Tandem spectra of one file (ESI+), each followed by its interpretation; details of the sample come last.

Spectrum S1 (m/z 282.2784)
strong (>30%): 282.2789 [C18H36NO+ (precursor)] 247.2420 [C18H31+ (H2O + NH3 lost)] 265.2525 [C18H33O+ (NH3 lost)]
medium (5-30%): 97.1009 [C7H13+ (C11H23NO lost)] 114.0912 [C6H12NO+ (C12H24 lost)] 149.1325 [C11H17+ (C7H19NO lost)] 135.1168 [C10H15+ (C8H21NO lost)] 111.1167 [C8H15+ (C10H21NO lost)] 95.0853 [C7H11+ (C11H25NO lost)] 128.1069 [C7H14NO+ (C11H22 lost)] 121.1011 [C9H13+ (C9H23NO lost)] 142.1227 [C8H16NO+ (C10H20 lost)] 109.1010 [C8H13+ (C10H23NO lost)] 163.1482 177.1637 156.1383 [C9H18NO+ (C9H18 lost)]
weak (<5%): 100.0753 [C5H10NO+ (C13H26 lost)] 123.1167 [C9H15+ (C9H21NO lost)]
FA 18:1 amide, C18H35NO, [M+H]+ (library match). It comes off at 1.0 min.

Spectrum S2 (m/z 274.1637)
strong (>30%): 239.1276 [C13H19O4+ (H2O + NH3 lost)] 193.1221 [C12H17O2+ (CH7NO3 lost)] 221.1170 [C13H17O3+ (2 H2O + NH3 lost)] 211.1328 [C12H19O3+ (CH5NO2 lost)] 113.0595 [C6H9O2+ (C7H15NO3 lost)]
medium (5-30%): 257.1381 [C13H21O5+ (NH3 lost)] 257.1896 111.0802 [C7H11O+ (C6H13NO4 lost)] 111.0438 [C6H7O2+ (C7H17NO3 lost)] 169.1221 [C10H17O2+ (C3H7NO3 lost)] 101.0594 [C5H9O2+ (C8H15NO3 lost)] 183.1378 [C11H19O2+ (C2H5NO3 lost)] 175.1112 [C12H15O+ (CH9NO4 lost)] 109.0645 [C7H9O+ (C6H15NO4 lost)] 203.1074 [C13H15O2+ (H9NO3 lost)] 147.1165 [C11H15+ (C2H9NO5 lost)] 159.1171 [C12H15+ (CH9NO5 lost)] 143.1066 [C8H15O2+ (C5H9NO3 lost)]
Composition C13H24NO5+; not identified further. Confidence 1.00. It comes off at 4.7 min.

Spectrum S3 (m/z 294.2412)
strong (>30%): 277.2158 [C18H29O2+ (NH3 lost)] 294.2418 [C18H32NO2+ (precursor)]
medium (5-30%): 259.2055 [C18H27O+ (H2O + NH3 lost)] 179.1427 [C12H19O+ (C6H13NO lost)]
weak (<5%): 165.1273 [C11H17O+ (C7H15NO lost)] 135.1167 [C10H15+ (C8H17NO2 lost)] 125.0958 [C8H13O+ (C10H19NO lost)] 241.1947 [C18H25+ (2 H2O + NH3 lost)] 151.1116 [C10H15O+ (C8H17NO lost)] 170.1174 [C9H16NO2+ (C9H16 lost)] 121.1009 231.2104 153.1273 139.1117 249.2212 276.2314 133.1012 161.1324
Composition C18H32NO2+; not identified further. Confidence 1.00. It comes off at 6.9 min.

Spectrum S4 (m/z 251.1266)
strong (>30%): 251.1255 [C14H19O4+ (precursor)] 233.1167 [C14H17O3+ (H2O lost)] 178.0859 205.1220 [C13H17O2+ (CH2O2 lost)]
medium (5-30%): 149.0594 [C9H9O2+ (C5H10O2 lost)] 123.1165 [C9H15+ (C5H4O4 lost)] 193.0831 123.0802 [C8H11O+ (C6H8O3 lost)] 187.1476 233.1513 191.1428 125.0594 [C7H9O2+ (C7H10O2 lost)] 178.1221
weak (<5%): 193.1224 [C12H17O2+ (C2H2O2 lost)] 241.9864 159.1167 [C12H15+ (C2H4O4 lost)] 147.1165 [C11H15+ (C3H4O4 lost)] 209.1168 [C12H17O3+ (C2H2O lost)]
Ion C14H19O4+, likely [M+H]+ of C14H18O4; structure open. Confidence 0.97. It comes off at 4.0 min.

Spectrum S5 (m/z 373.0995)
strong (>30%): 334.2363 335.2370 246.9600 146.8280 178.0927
Unknown. It comes off at 8.2 min.

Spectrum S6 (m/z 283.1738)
strong (>30%): 133.0857 [C6H13O3+ from *CCOCCOCCO]
medium (5-30%): 177.1119 [C8H17O4+ from *CCOCCOCCOCCO] 283.1736 [C12H27O7+ (precursor)] 239.1483 [C10H23O6+ (C2H4O lost)] 195.1224 [C8H19O5+ from *OCCOCCOCCOCCO]
weak (<5%): 151.0961
[M+H]+ of C12H26O7: Hexaethylene glycol, OCCOCCOCCOCCOCCOCCO. Confidence 0.96. It comes off at 3.2 min.
Candidates for C12H26O7 [M+H]+, with the chance of each: Hexaethylene glycol, OCCOCCOCCOCCOCCOCCO (0.96) | none of these (0.04)

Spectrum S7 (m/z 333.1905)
strong (>30%): 333.1921 [C17H25N4O3+ (precursor)] 315.1814 [C17H23N4O2+ (H2O lost)]
medium (5-30%): 259.1188 [C13H15N4O2+ (C4H10O lost)] 249.1347 [C12H17N4O2+ (C5H8O lost)]
weak (<5%): 277.1295
Ion C17H25N4O3+, likely [M+H]+ of C17H24N4O3; structure open. Confidence 0.99. It comes off at 6.6 min.
Candidates for C17H24N4O3 [M+H]+, with the chance of each: CN(C)c1cc2c(cc1NC(=O)C(C)(C)C)n(C)c(=O)c(=O)n2C (0.13) | CC(C)c1cnc2c(c1NC(=O)C(C)(C)C)c(=O)n(C)c(=O)n2C (0.07) | CCCc1cnc2c(c1NC(=O)C(C)(C)C)c(=O)n(C)c(=O)n2C (0.05) | none of these (0.75)

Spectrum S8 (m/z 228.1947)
strong (>30%): 228.1956 [C13H26NO2+ (precursor)] 175.1479 [C13H19+ (2 H2O + NH3 lost)] 193.1585 [C13H21O+ (H2O + NH3 lost)] 211.1690 [C13H23O2+ (NH3 lost)] 210.1850 [C13H24NO+ (H2O lost)]
medium (5-30%): 109.1009 [C8H13+ (C5H13NO2 lost)] 95.0851 [C7H11+ (C6H15NO2 lost)] 151.1479 [C11H19+ (C2H7NO2 lost)] 97.1008 [C7H13+ (C6H13NO2 lost)] 133.1011 [C10H13+ (C3H13NO2 lost)] 119.0851 [C9H11+ (C4H15NO2 lost)] 165.1634 [C12H21+ (CH5NO2 lost)] 137.0961 147.1168 [C11H15+ (C2H11NO2 lost)] 111.0802 [C7H11O+ (C6H15NO lost)]
weak (<5%): 135.1164 [C10H15+ (C3H11NO2 lost)] 149.1322 [C11H17+ (C2H9NO2 lost)] 129.0904 [C7H13O2+ (C6H13N lost)]
Composition C13H26NO2+; not identified further. Likely class: Fatty Acyls. Confidence 1.00. It comes off at 6.1 min.

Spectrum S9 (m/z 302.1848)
strong (>30%): 275.1750 [C16H23N2O2+ (HCN lost)]
medium (5-30%): 302.1860 [C17H24N3O2+ (precursor)] 260.1517 [C15H20N2O2+•] 219.1127 [C12H15N2O2+ (C5H9N lost)] 218.1288 [C12H16N3O+ (C5H8O lost)]
weak (<5%): 228.1132
Ion C17H24N3O2+, likely [M+H]+ of C17H23N3O2; structure open. Confidence 0.95. It comes off at 7.3 min.

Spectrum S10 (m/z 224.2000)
strong (>30%): 224.2005 [C14H26NO+ (precursor)] 207.1741 [C14H23O+ (NH3 lost)] 189.1635 [C14H21+ (H2O + NH3 lost)]
medium (5-30%): 109.1008 [C8H13+ (C6H13NO lost)] 165.1635 [C12H21+ (C2H5NO lost)] 123.1166 [C9H15+ (C5H11NO lost)] 95.0851 [C7H11+ (C7H15NO lost)] 133.1009 147.1168 [C11H15+ (C3H11NO lost)] 163.1479 [C12H19+ (C2H7NO lost)]
weak (<5%): 114.0911 [C6H12NO+ (C8H14 lost)] 206.1256 165.0543 150.0628 206.1519 149.1325 [C11H17+ (C3H9NO lost)] 128.1067 [C7H14NO+ (C7H12 lost)] 119.0854 [C9H11+ (C5H15NO lost)]
Composition C14H26NO+; not identified further. Confidence 0.99. It comes off at 6.3 min.

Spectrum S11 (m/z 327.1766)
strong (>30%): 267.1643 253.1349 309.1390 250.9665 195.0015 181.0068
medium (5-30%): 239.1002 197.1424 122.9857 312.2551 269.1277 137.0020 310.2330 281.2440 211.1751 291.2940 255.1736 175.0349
No confident match or formula. It comes off at 4.5 min.

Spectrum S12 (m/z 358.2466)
strong (>30%): 302.1858 [C17H24N3O2+ (C4H8 lost)] 358.2485 [C21H32N3O2+ (precursor)]
medium (5-30%): 275.1750 [C16H23N2O2+ (C5H9N lost)]
weak (<5%): 343.2249
Ion C21H32N3O2+, likely [M+H]+ of C21H31N3O2; structure open. Confidence 0.97. It comes off at 7.5 min.

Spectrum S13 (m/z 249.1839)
strong (>30%): 249.1845 [C16H25O2+ (precursor)]
medium (5-30%): 135.0804 [C9H11O+ (C7H14O lost)] 175.1116 [C12H15O+ (C4H10O lost)] 151.0753 [C9H11O2+ (C7H14 lost)] 193.1223 [C12H17O2+ (C4H8 lost)] 127.0752 [C7H11O2+ (C9H14 lost)] 149.0960 [C10H13O+ (C6H12O lost)] 231.1742 [C16H23O+ (H2O lost)] 231.1378 109.1010 [C8H13+ (C8H12O2 lost)]
weak (<5%): 149.0595 [C9H9O2+ (C7H16 lost)] 163.1116 [C11H15O+ (C5H10O lost)] 189.1273 [C13H17O+ (C3H8O lost)] 147.0803 [C10H11O+ (C6H14O lost)] 179.1065 [C11H15O2+ (C5H10 lost)] 165.0908 [C10H13O2+ (C6H12 lost)] 161.0960 [C11H13O+ (C5H12O lost)] 177.1273 [C12H17O+ (C4H8O lost)]
Composition C16H25O2+; not identified further. Confidence 1.00. It comes off at 8.7 min.

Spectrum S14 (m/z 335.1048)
strong (>30%): 217.0639 [C8H13N2O3S+ (C8H6O lost)] 335.1057 [C16H19N2O4S+ (precursor)]
medium (5-30%): 220.0424 [C11H10NO2S+ (C5H9NO2 lost)] 317.0950 [C16H17N2O3S+ (H2O lost)] 160.0426 [C6H10NO2S+ (C10H9NO2 lost)] 116.0704 [C5H10NO2+] 91.0538 [C7H7+ benzyl/tropylium] 176.0704 [C10H10NO2+ (C6H9NO2S lost)]
weak (<5%): 203.0814 [C11H11N2O2+ (C5H8O2S lost)] 202.0320 289.1002 [C15H17N2O2S+ (CH2O2 lost)] 189.0690
Neutral formula C16H18N2O4S ([M+H]+); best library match Penicillin G, SMILES CC1(C)SC2C(N=C(O)Cc3ccccc3)C(=O)N2C1C(=O)O. It comes off at 2.8 min.

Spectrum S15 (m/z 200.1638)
strong (>30%): 183.1376 [C11H19O2+ (NH3 lost)] 200.1640 [C11H22NO2+ (precursor)] 147.1167 [C11H15+ (2 H2O + NH3 lost)] 137.1323 [C10H17+ (CH5NO2 lost)]
medium (5-30%): 165.1271 [C11H17O+ (H2O + NH3 lost)] 95.0851 [C7H11+ (C4H11NO2 lost)] 182.1538 [C11H20NO+ (H2O lost)] 155.1428 [C10H19O+ (CH3NO lost)] 123.1168 [C9H15+ (C2H7NO2 lost)]
weak (<5%): 121.1013 [C9H13+ (C2H9NO2 lost)] 107.0851 [C8H11+ (C3H11NO2 lost)] 172.1692 [C10H22NO+ (CO lost)] 91.0536 97.1004 105.0700 99.0805 109.1008 158.1533
Composition C11H22NO2+; not identified further. Confidence 0.97. It comes off at 5.0 min.

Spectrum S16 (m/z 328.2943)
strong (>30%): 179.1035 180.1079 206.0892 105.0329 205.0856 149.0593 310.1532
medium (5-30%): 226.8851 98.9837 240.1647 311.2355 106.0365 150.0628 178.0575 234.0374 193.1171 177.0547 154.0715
No annotation. It comes off at 8.9 min.

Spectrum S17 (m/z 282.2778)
strong (>30%): 282.2784 [C18H36NO+ (precursor)] 247.2415 [C18H31+ (H2O + NH3 lost)] 97.1007 [C7H13+ (C11H23NO lost)] 135.1166 [C10H15+ (C8H21NO lost)] 114.0911 [C6H12NO+ (C12H24 lost)] 149.1323 [C11H17+ (C7H19NO lost)] 265.2521 [C18H33O+ (NH3 lost)] 95.0851 [C7H11+ (C11H25NO lost)] 111.1165 [C8H15+ (C10H21NO lost)] 121.1009 [C9H13+ (C9H23NO lost)]
medium (5-30%): 109.1009 [C8H13+ (C10H23NO lost)] 128.1068 [C7H14NO+ (C11H22 lost)] 100.0753 [C5H10NO+ (C13H26 lost)] 163.1479 111.0802 [C7H11O+ (C11H25N lost)] 139.1116 [C9H15O+ (C9H21N lost)] 125.0958 [C8H13O+ (C10H23N lost)] 107.0851 [C8H11+ (C10H25NO lost)]
Lipid FA 18:1 amide (C18H35NO, [M+H]+), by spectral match. Compound class: fatty acid amide. It comes off at 4.7 min.

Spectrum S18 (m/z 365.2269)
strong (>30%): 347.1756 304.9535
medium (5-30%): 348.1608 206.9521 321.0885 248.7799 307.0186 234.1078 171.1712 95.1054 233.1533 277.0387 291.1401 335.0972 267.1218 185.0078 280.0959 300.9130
No annotation. It comes off at 3.6 min.

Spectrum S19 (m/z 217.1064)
strong (>30%): 217.1066 [C10H17O5+ (precursor)] 155.0701 [C8H11O3+ (C2H6O2 lost)] 173.0806 [C8H13O4+ (C2H4O lost)]
medium (5-30%): 111.0436 [C6H7O2+ (C4H10O3 lost)] 199.0965 [C10H15O4+ (H2O lost)]
weak (<5%): 175.9854 208.1563 96.9568
Formula C10H16O5 ([M+H]+), rings plus double bonds: 3. No structure assigned. It comes off at 1.4 min.

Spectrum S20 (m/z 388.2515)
strong (>30%): 133.0857 [C6H13O3+ from *CCOCCOCCO] 371.2270 [C16H35O9+ (NH3 lost)] 177.1119 [C8H17O4+ from *CCOCCOCCOCCO]
medium (5-30%): 327.2007 [C14H31O8+ from *OCCOCCOCCOCCOCCOCCOCCO] 221.1380 283.1747 [C12H27O7+ from *OCCOCCOCCOCCOCCOCCO]
weak (<5%): 131.0700 314.1664 239.1493 265.1646 195.0995
[M+NH4]+ of C16H34O9: Octaethylene glycol, OCCOCCOCCOCCOCCOCCOCCOCCO. Likely class: Organooxygen compounds. Confidence 0.91. It comes off at 3.1 min.
Candidates for C16H34O9 [M+NH4]+, with the chance of each: Octaethylene glycol, OCCOCCOCCOCCOCCOCCOCCOCCO (0.91) | none of these (0.09)

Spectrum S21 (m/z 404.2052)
strong (>30%): 91.0538 [C7H7+] 147.0652 [C6H11O4+]
medium (5-30%): 129.0545 [C6H9O3+] 107.0488 [C7H7O+] 131.0080 105.0333 [C7H5O+] 253.1062 [C13H17O5+ (C9H13NO lost)] 359.1468 404.2056 [C22H30NO6+ (precursor)] 111.0440 [C6H7O2+] 140.1431 347.1422
weak (<5%): 100.1118 127.0387 [C6H7O3+] 99.0438 97.0280 247.8269 143.0077
Composition C22H30NO6+; not identified further. Confidence 0.94. It comes off at 5.4 min.

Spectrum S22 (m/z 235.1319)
strong (>30%): 217.1221 [C14H17O2+ (H2O lost)] 235.1325 [C14H19O3+ (precursor)] 179.0701 [C10H11O3+ (C4H8 lost)] 189.1272 [C13H17O+ (CH2O2 lost)]
medium (5-30%): 149.0595 [C9H9O2+ (C5H10O lost)] 217.1948 189.0907 [C12H13O2+ (C2H6O lost)] 113.0595 [C6H9O2+ (C8H10O lost)] 95.0488 [C6H7O+ (C8H12O2 lost)] 95.0851 [C7H11+ (C7H8O3 lost)] 109.1009 [C8H13+ (C6H6O3 lost)] 123.0803 [C8H11O+ (C6H8O2 lost)] 128.9533 161.0959 [C11H13O+ (C3H6O2 lost)] 193.0204 133.1011 [C10H13+ (C4H6O3 lost)]
weak (<5%): 161.1325 [C12H17+ (C2H2O3 lost)] 147.0803 [C10H11O+ (C4H8O2 lost)]
Composition C14H19O3+; not identified further. Confidence 1.00. It comes off at 8.7 min.

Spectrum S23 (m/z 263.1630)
strong (>30%): 149.0596 [C9H9O2+ (C7H14O lost)] 263.1634 [C16H23O3+ (precursor)]
medium (5-30%): 189.0909 [C12H13O2+ (C4H10O lost)] 217.1222 [C14H17O2+ (C2H6O lost)] 201.1274 [C14H17O+ (C2H6O2 lost)] 245.1535 [C16H21O2+ (H2O lost)] 177.0909 [C11H13O2+ (C5H10O lost)] 217.1586 [C15H21O+ (CH2O2 lost)] 189.1273 [C13H17O+ (C3H6O2 lost)] 175.1116 [C12H15O+ (C4H8O2 lost)] 235.1330 [C14H19O3+ (C2H4 lost)] 203.1067 [C13H15O2+ (C3H8O lost)] 121.0283 [C7H5O2+ (C9H18O lost)] 183.0803 [C13H11O+ (C3H12O2 lost)] 227.1430 [C16H19O+ (2 H2O lost)] 113.0595 [C6H9O2+ (C10H14O lost)]
weak (<5%): 245.1171 173.0960 [C12H13O+ (C4H10O2 lost)]
Ion C16H23O3+, likely [M+H]+ of C16H22O3; structure open. Confidence 0.88. It comes off at 6.9 min.

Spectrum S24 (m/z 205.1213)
strong (>30%): 205.1219 [C13H17O2+ (precursor)] 149.0594 [C9H9O2+ (C4H8 lost)]
weak (<5%): 163.1115 [C11H15O+ (C2H2O lost)] 177.0908 [C11H13O2+ (C2H4 lost)] 121.0280 [C7H5O2+ (C6H12 lost)] 176.1429 187.1113 [C13H15O+ (H2O lost)] 159.1167 [C12H15+ (CH2O2 lost)] 177.1273 159.0804
Composition C13H17O2+; not identified further. Confidence 0.99. It comes off at 4.4 min.

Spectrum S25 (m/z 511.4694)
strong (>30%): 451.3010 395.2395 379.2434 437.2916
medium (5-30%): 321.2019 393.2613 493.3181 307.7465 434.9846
Unknown. It comes off at 6.9 min.

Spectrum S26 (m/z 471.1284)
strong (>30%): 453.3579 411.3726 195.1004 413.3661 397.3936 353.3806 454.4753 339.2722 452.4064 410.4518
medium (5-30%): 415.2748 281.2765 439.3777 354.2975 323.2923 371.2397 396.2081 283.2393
No confident match or formula. It comes off at 6.6 min.

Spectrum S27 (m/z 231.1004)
strong (>30%): 231.1014 [C14H15O3+ (precursor)]
medium (5-30%): 149.0596 [C9H9O2+ (C5H6O lost)] 175.1116 [C12H15O+ (C2O2 lost)]
weak (<5%): 203.1066 [C13H15O2+ (CO lost)] 203.1428 135.0804 [C9H11O+ (C5H4O2 lost)] 189.1271 175.0754 [C11H11O2+ (C3H4O lost)] 161.0960 [C11H13O+ (C3H2O2 lost)] 147.0802 [C10H11O+ (C4H4O2 lost)] 203.0700 [C12H11O3+ (C2H4 lost)] 109.0644 [C7H9O+ (C7H6O2 lost)] 133.0647 [C9H9O+ (C5H6O2 lost)] 109.1009 173.0960 189.0910 213.1273 149.0962
Composition C14H15O3+; not identified further. Confidence 1.00. It comes off at 7.5 min.

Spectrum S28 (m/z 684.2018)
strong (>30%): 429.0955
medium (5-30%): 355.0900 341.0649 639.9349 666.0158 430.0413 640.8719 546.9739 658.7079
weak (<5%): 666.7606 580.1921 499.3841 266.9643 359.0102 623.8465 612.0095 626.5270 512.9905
Unknown. It comes off at 1.8 min.

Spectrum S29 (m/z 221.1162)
strong (>30%): 99.0437 [C5H7O2+ (C8H10O lost)] 221.1171 [C13H17O3+ (precursor)]
medium (5-30%): 175.1116 [C12H15O+ (CH2O2 lost)] 203.1068 [C13H15O2+ (H2O lost)]
weak (<5%): 163.1116 [C11H15O+ (C2H2O2 lost)] 147.0804 175.0753 203.1430 161.0960 161.1326 179.1066 135.0804 142.9963
Composition C13H17O3+; not identified further. Confidence 1.00. It comes off at 6.0 min.

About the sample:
Organism: Homo sapiens
Mass spectrometer: LTQ Orbitrap Velos
Preparation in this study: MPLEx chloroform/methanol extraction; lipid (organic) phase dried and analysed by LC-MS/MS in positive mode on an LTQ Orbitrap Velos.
Treatment: icMERS-CoV infection
Time: 18 hours
Method: lipidomics, positive mode
Material: Calu-3 2B4 cells
Dataset: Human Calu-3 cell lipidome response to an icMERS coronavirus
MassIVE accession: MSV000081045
